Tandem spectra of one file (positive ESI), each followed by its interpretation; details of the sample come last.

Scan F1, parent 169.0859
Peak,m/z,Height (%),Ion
1,55.0545,3,C4H7+
2,57.0337,3,C3H5O+
3,67.0543,4,C5H7+
4,69.0335,6,C4H5O+
5,79.0543,4,C6H7+ loss of C3H6O3
6,81.0700,9,C6H9+ loss of C3H4O3
7,86.9413,3,
8,95.0853,13,C7H11+ loss of C2H2O3
9,99.0444,9,C5H7O2+ loss of C4H6O
10,111.0438,14,C6H7O2+ loss of C3H6O
11,123.0803,15,C8H11O+ loss of CH2O2
12,129.0547,6,C6H9O3+ loss of C3H4
13,151.0757,4,C9H11O2+ loss of H2O
14,169.0863,100,C9H13O3+ (precursor)
Best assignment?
Composition C9H13O3+; not identified further. (p = 1.00). Observed at 257 s.

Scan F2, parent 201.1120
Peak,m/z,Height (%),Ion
1,67.0544,3,
2,69.0699,100,C5H9+
3,73.0647,13,C4H9O+
4,79.0541,16,C6H7+
5,81.0336,3,
6,97.0647,33,C6H9O+
7,115.0752,8,C6H11O2+ loss of C4H6O2
8,125.0595,13,C7H9O2+ loss of C3H8O2
9,132.0807,17,
10,137.0960,5,C9H13O+ loss of CH2O2 + H2O
11,143.0701,74,C7H11O3+ loss of C3H6O
12,159.0915,38,
13,161.0806,8,C7H13O4+ loss of C3H4
14,201.1128,40,C10H17O4+ (precursor)
Which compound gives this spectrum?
Composition C10H17O4+; not identified further. (p = 0.99). Observed at 256 s.
Possible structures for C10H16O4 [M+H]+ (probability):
- 20% 1,5-dioxacyclododecane-6,12-dione, O=C1CCCCCC(=O)OCCCO1
- 11% CC1COC(=O)CCCCCC(=O)O1 (in silico)
- 69% something else

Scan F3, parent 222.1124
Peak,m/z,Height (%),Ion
1,58.0653,53,C3H8N+
2,59.0730,9,
3,105.9884,6,
4,107.0491,8,C7H7O+
5,118.0413,14,C8H6O+•
6,119.0492,43,C8H7O+
7,135.0438,38,C8H7O2+ loss of C4H9NO
8,163.0390,22,C9H7O3+ loss of C3H9N
9,178.1230,42,C11H16NO+ loss of CO2
10,222.1124,100,C12H16NO3+ (precursor)
What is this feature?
Composition C12H16NO3+; not identified further. (p = 1.00). Observed at 260 s.

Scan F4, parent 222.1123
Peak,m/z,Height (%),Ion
1,51.9654,5,
2,53.0447,5,
3,58.0653,61,C3H8N+
4,89.0464,6,
5,91.0664,12,
6,98.0480,5,
7,106.9502,6,
8,107.0491,11,C7H7O+
9,118.0413,21,C8H6O+•
10,119.0490,53,C8H7O+
11,135.0440,36,C8H7O2+ loss of C4H9NO
12,163.0390,23,C9H7O3+ loss of C3H9N
13,178.1221,26,C11H16NO+ loss of CO2
14,222.1122,100,C12H16NO3+ (precursor)
What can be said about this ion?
Composition C12H16NO3+; not identified further. (p = 1.00). Observed at 255 s.

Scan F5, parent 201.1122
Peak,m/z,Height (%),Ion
1,69.0699,50,C5H9+
2,87.0440,100,C4H7O2+
3,95.0853,4,C7H11+
4,97.0649,4,C6H9O+
5,115.0390,57,C5H7O3+ loss of C5H10O
6,119.0854,7,C9H11+ loss of CH6O4
7,123.0802,4,C8H11O+ loss of C2H6O3
8,133.0492,9,C5H9O4+ loss of C5H8
9,137.0958,9,C9H13O+ loss of CH2O2 + H2O
10,143.0703,13,C7H11O3+ loss of C3H6O
11,155.9749,5,
12,159.0918,7,
13,177.9567,4,
14,201.1124,39,C10H17O4+ (precursor)
What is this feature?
Composition C10H17O4+; not identified further. (p = 1.00). Observed at 260 s.

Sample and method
Species: Mus musculus
Acquired on: Q Exactive
Extract: 70% methanol
Material: blood serum
Title: BAAT knockout mouse metabolome
MassIVE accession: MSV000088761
